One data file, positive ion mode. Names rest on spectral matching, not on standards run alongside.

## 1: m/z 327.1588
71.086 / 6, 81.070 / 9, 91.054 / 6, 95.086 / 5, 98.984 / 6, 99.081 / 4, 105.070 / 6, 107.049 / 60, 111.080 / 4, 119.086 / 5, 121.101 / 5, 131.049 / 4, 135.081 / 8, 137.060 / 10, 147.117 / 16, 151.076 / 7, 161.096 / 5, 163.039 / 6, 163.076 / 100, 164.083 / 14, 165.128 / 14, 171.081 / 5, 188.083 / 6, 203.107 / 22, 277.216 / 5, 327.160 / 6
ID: The ion is C20H23O4+. Likely class: Dibenzylbutane lignans. RT 8.8 min.
Assigned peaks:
71.086: C5H11+
81.070: C6H9+
91.054: C7H7+
95.086: C7H11+
99.081: C6H11O+
105.070: C8H9+
107.049: C7H7O+
111.080: C7H11O+
119.086: C9H11+
121.101: C9H13+
131.049: C9H7O+
135.081: C9H11O+
137.060: C8H9O2+
147.117: C11H15+
151.076: C9H11O2+
161.096: C11H13O+
163.039: C9H7O3+
163.076: C10H11O2+
164.083: C10H12O2+•
165.128: C11H17O+
171.081: C12H11O+
203.107: C13H15O2+
327.160: C20H23O4+ (precursor)

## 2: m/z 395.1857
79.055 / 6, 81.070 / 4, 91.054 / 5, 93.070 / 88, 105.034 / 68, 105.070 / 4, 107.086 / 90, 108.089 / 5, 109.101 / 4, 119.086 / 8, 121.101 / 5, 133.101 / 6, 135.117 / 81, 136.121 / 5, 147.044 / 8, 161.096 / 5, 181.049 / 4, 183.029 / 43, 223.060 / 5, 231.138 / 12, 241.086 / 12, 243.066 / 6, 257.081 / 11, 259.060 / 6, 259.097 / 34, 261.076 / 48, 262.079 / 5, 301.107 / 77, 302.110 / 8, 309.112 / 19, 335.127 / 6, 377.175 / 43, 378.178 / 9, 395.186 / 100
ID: The ion is C24H27O5+. RT 8.8 min.
Assigned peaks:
79.055: C6H7+
81.070: C6H9+
91.054: C7H7+
93.070: C7H9+
105.034: C7H5O+
105.070: C8H9+
107.086: C8H11+
109.101: C8H13+
119.086: C9H11+
121.101: C9H13+
133.101: C10H13+
135.117: C10H15+
147.044: C9H7O2+
161.096: C11H13O+
181.049: C9H9O4+
183.029: C8H7O5+
223.060: C11H11O5+
231.138: C15H19O2+
241.086: C15H13O3+
243.066: C14H11O4+
257.081: C15H13O4+
259.060: C14H11O5+
259.097: C15H15O4+
261.076: C14H13O5+
301.107: C17H17O5+ (loss of C7H10)
309.112: C19H17O4+ (loss of C5H10O)
335.127: C21H19O4+ (loss of C3H8O)
377.175: C24H25O4+ (loss of H2O)
395.186: C24H27O5+ (precursor)

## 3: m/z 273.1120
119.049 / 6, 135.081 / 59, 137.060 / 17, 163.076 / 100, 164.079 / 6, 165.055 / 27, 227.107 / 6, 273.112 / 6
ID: Level 2: Angolensin (r) | C16H16O4 | [M+H]+ | COc1ccc(C(C)C(=O)c2ccc(O)cc2O)cc1. Class: Alpha-methyldeoxybenzoin flavonoids. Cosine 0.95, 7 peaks. RT 8.8 min.
Assigned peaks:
119.049: C8H7O+
135.081: C9H11O+
137.060: C8H9O2+
163.076: C10H11O2+
165.055: C9H9O3+
227.107: C15H15O2+ (loss of CH2O2)
273.112: C16H17O4+ (precursor)

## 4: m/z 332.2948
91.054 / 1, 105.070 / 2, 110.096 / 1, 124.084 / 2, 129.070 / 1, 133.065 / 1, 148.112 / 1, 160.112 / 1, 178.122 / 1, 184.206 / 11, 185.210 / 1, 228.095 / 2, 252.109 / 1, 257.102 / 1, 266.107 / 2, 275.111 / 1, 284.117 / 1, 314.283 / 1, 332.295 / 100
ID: The ion is C22H38NO+. RT 8.8 min.
Structure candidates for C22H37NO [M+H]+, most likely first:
1-methyl-5-nonyl-2-(2-phenylethyl)pyrrolidin-3-ol, CCCCCCCCCC1CC(O)C(CCc2ccccc2)N1C (19%)
CCCCCCCCCCC1CC(O)C(Cc2ccccc2)N1C (in silico) (13%)
not listed (68%)
Assigned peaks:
91.054: C7H7+
105.070: C8H9+
110.096: C7H12N+
129.070: C10H9+
133.065: C9H9O+
148.112: C10H14N+
160.112: C11H14N+
178.122: C11H16NO+
184.206: C12H26N+
332.295: C22H38NO+ (precursor)

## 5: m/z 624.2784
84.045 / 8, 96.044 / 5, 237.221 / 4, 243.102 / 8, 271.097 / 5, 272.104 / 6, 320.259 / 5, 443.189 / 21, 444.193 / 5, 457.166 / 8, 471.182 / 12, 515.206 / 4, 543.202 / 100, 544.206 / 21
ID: The ion is C34H42NO10+. RT 8.8 min.
Assigned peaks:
237.221: C16H29O+
243.102: C15H15O3+
271.097: C16H15O4+
320.259: C20H34NO2+
443.189: C31H25NO2+•
515.206: C31H31O7+
543.202: C32H31O8+ (loss of C2H11NO2)

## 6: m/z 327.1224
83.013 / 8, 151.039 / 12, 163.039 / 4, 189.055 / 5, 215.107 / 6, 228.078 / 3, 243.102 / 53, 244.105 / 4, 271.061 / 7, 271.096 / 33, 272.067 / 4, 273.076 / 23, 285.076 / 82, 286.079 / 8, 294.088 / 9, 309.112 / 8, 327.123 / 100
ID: Formula C19H18O5, ion [M+H]+. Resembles Unguinol (CC=C(C)c1cc(O)c(C)c2c1Oc1cc(O)cc(C)c1C(=O)O2) but not peak for peak; possibly an isomer. Class: Depsides and depsidones. RT 8.9 min.
Assigned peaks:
83.013: C4H3O2+
151.039: C8H7O3+
189.055: C11H9O3+
215.107: C14H15O2+
243.102: C15H15O3+ (loss of C4H4O2)
271.061: C15H11O5+ (loss of C4H8)
271.096: C16H15O4+ (loss of C3H4O)
273.076: C15H13O5+ (loss of C4H6)
285.076: C16H13O5+ (loss of C3H6)
294.088: C18H14O4+•
309.112: C19H17O4+ (loss of H2O)
327.123: C19H19O5+ (precursor)

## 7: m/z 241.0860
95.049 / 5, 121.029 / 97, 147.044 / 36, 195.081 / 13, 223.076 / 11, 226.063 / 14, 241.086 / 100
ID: [M+H]+ of 4'-Hydroxyflavanone (C15H12O3); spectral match. O=C1CC(c2ccc(O)cc2)Oc2ccccc21 The isomer 2',4-Dihydroxychalcone (O=C(C=Cc1ccc(O)cc1)c1ccccc1O) fits about as well. Belongs to Flavonoids. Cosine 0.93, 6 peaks. RT 8.9 min.
Assigned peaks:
121.029: C7H5O2+
147.044: C9H7O2+ (loss of C6H6O)
195.081: C14H11O+ (loss of CH2O2)
223.076: C15H11O2+ (loss of H2O)
226.063: C14H10O3+•
241.086: C15H13O3+ (precursor)

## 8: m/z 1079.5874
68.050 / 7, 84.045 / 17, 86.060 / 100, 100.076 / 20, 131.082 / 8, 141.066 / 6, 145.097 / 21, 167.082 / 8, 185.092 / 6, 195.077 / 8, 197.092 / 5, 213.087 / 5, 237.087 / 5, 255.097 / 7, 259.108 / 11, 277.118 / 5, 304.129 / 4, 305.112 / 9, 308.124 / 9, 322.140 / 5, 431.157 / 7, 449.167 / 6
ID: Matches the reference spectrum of Pneumocandin A0. Formula C51H82N8O17, ion [M+H]+, structure C1(O)C(C)CN2C(=O)C(C(O)CC(=N)O)N=C(O)C(C(O)C(O)c3ccc(O)cc3)N=C(O)C3CC(O)CN3C(=O)C(C(C)O)N=C(O)C(N=C(O)CCCCCCCCC(C)CC(C)CC)CC(O)C(O)N=C(O)C12. Branching and double-bond position are not determined by this spectrum. Belongs to Organic acids and derivatives > Carboxylic acids and derivatives. RT 8.9 min.
Assigned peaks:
84.045: C4H6NO+
86.060: C4H8NO+
100.076: C5H10NO+
131.082: C5H11N2O2+
141.066: C6H9N2O2+
145.097: C6H13N2O2+
167.082: C8H11N2O2+
185.092: C8H13N2O3+
195.077: C9H11N2O3+
197.092: C9H13N2O3+
213.087: C9H13N2O4+
237.087: C11H13N2O4+
255.097: C11H15N2O5+
259.108: C14H15N2O3+
277.118: C14H17N2O4+
308.124: C14H18N3O5+

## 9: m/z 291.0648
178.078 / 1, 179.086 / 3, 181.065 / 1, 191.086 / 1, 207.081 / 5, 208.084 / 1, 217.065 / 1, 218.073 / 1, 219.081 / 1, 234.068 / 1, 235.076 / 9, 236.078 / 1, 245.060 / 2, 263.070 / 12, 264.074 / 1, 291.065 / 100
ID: Ion C18H11O4+, likely [M+H]+ of C18H10O4; structure open. RT 8.9 min.
Structure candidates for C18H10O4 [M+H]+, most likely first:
8-(2-oxochromen-8-yl)chromen-2-one, O=c1ccc2cccc(-c3cccc4ccc(=O)oc34)c2o1 (26%)
Lachnanthopyrone, O=C1C(O)=Cc2coc(=O)c3ccc(-c4ccccc4)c1c23 (7%)
7-oxo-3-phenylfuro[3,2-g]chromene-5-carbaldehyde, O=Cc1cc(=O)oc2cc3occ(-c4ccccc4)c3cc12 (5%)
not listed (62%)
Assigned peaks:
191.086: C15H11+ (loss of C3O4)
207.081: C15H11O+ (loss of C3O3)
217.065: C16H9O+ (loss of C2H2O3)
218.073: C16H10O+•
219.081: C16H11O+ (loss of C2O3)
235.076: C16H11O2+ (loss of C2O2)
245.060: C17H9O2+ (loss of CH2O2)
263.070: C17H11O3+ (loss of CO)
291.065: C18H11O4+ (precursor)

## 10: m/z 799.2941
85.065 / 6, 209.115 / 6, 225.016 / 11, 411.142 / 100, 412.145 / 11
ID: The ion is C42H48NaO14+. Likely class: Coumarins and derivatives. RT 8.9 min.
Assigned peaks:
85.065: C5H9O+
209.115: C10H18NaO3+
225.016: C11H6NaO4+
411.142: C21H24NaO7+

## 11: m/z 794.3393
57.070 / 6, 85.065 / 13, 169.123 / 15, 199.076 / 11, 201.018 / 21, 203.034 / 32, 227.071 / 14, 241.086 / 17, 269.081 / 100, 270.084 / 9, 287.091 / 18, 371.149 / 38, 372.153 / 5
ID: The ion is C42H52NO14+. This ion alone may not settle the call. RT 8.9 min.
Assigned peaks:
57.070: C4H9+
85.065: C5H9O+
169.123: C10H17O2+
199.076: C13H11O2+
203.034: C11H7O4+
227.071: C14H11O3+
241.086: C15H13O3+
269.081: C16H13O4+
287.091: C16H15O5+
371.149: C21H23O6+

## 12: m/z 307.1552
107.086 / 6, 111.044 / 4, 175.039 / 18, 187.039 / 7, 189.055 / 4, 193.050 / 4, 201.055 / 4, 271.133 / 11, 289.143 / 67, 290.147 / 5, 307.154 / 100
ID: Ion C17H23O5+, likely [M+H]+ of C17H22O5; structure open. RT 9.0 min.
Assigned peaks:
107.086: C8H11+
111.044: C6H7O2+
175.039: C10H7O3+
189.055: C11H9O3+
193.050: C10H9O4+
271.133: C17H19O3+ (loss of 2 H2O)
289.143: C17H21O4+ (loss of H2O)
307.154: C17H23O5+ (precursor)

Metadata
Mass spectrometer: Q-Exactive plus
This injection: method: MS1 resolution 17K, TOP4; run type: standard; material: NIH standard mixture; dose: concentration level 1
Data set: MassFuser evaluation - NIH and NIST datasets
